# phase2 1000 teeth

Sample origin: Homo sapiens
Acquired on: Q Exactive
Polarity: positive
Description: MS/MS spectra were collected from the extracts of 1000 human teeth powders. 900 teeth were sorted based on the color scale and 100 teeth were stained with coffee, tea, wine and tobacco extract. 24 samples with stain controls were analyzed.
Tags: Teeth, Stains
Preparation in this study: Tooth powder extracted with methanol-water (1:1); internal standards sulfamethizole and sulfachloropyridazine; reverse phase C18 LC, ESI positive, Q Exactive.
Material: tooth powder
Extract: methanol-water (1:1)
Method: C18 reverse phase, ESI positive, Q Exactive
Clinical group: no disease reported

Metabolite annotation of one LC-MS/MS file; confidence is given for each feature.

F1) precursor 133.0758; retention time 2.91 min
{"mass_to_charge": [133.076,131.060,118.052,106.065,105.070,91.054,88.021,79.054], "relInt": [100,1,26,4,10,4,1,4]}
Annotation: Likely formula C8H8N2 ([M+H]+, ion C8H9N2+). Estimated probability 1.00.
Possible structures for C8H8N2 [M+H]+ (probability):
  5-Methylbenzimidazole, Cc1ccc2nc[nH]c2c1: 0.30
  5-Methyl-5H-cyclopenta[b]pyrazine, CC1C=Cc2nccnc21: 0.27
  something else: 0.43
Peak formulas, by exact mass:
  m/z 79.054 C6H7+
  m/z 91.054 C7H7+
  m/z 106.065 C7H8N+
  m/z 118.052 C7H6N2+•
  m/z 133.076 C8H9N2+ (precursor)

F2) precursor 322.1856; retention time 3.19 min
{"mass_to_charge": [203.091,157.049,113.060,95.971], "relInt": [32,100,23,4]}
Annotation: The ion is C14H28NO7+. This ion alone may not settle the call. Estimated probability 0.94.
Peak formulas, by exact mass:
  m/z 113.060 C6H9O2+
  m/z 157.049 C7H9O4+
  m/z 203.091 C9H15O5+

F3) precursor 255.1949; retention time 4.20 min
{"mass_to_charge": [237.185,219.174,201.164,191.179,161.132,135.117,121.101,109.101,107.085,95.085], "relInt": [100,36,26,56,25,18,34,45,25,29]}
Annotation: Level 3: related to FA 18:2;O, with -C3H6 (-42.0470 Da). Formula C15H26O3, [M+H]+. Likely change: C3H6 fewer (shorter chain). The scaffold is a hypothesis.
Peak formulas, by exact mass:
  m/z 95.085 C7H11+
  m/z 107.085 C8H11+
  m/z 109.101 C8H13+
  m/z 121.101 C9H13+
  m/z 135.117 C10H15+
  m/z 161.132 C12H17+
  m/z 191.179 C14H23+
  m/z 201.164 C15H21+
  m/z 219.174 C15H23O+
  m/z 237.185 C15H25O2+

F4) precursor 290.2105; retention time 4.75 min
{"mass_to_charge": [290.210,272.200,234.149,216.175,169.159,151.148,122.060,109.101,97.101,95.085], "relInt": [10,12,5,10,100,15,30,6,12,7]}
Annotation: The ion is C18H28NO2+. Estimated probability 0.94.
Peak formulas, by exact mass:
  m/z 95.085 C7H11+
  m/z 97.101 C7H13+
  m/z 109.101 C8H13+
  m/z 122.060 C7H8NO+
  m/z 151.148 C11H19+
  m/z 169.159 C11H21O+
  m/z 216.175 C15H22N+
  m/z 234.149 C14H20NO2+
  m/z 272.200 C18H26NO+
  m/z 290.210 C18H28NO2+ (precursor)

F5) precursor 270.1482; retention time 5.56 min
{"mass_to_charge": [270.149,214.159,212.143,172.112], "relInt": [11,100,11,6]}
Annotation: The ion is C17H20NO2+. Estimated probability 0.97.
Possible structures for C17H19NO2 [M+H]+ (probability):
  Cc1c(C)c2cc3c4c(c2oc1=O)CCCN4CCC3: 0.32
  CCc1cc(=O)oc2c3c4c(cc12)CCCN4CCC3: 0.05
  3,4,6,7,8,9-hexamethylpyrano[3,2-f]indol-2-one, Cc1c(C)c2cc3c(C)c(C)n(C)c3c(C)c2oc1=O: 0.04
  Cc1cc(C)c(-c2c(N3CCCC3)c(=O)c2=O)cc1C: 0.04
  something else: 0.55
Peak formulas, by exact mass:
  m/z 172.112 C12H14N+
  m/z 212.143 C15H18N+
  m/z 214.159 C15H20N+
  m/z 270.149 C17H20NO2+ (precursor)

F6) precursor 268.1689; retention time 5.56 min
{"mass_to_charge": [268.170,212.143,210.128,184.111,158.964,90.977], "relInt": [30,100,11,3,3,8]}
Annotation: The ion is C18H22NO+. Estimated probability 1.00.
Peak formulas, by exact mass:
  m/z 210.128 C15H16N+
  m/z 212.143 C15H18N+
  m/z 268.170 C18H22NO+ (precursor)
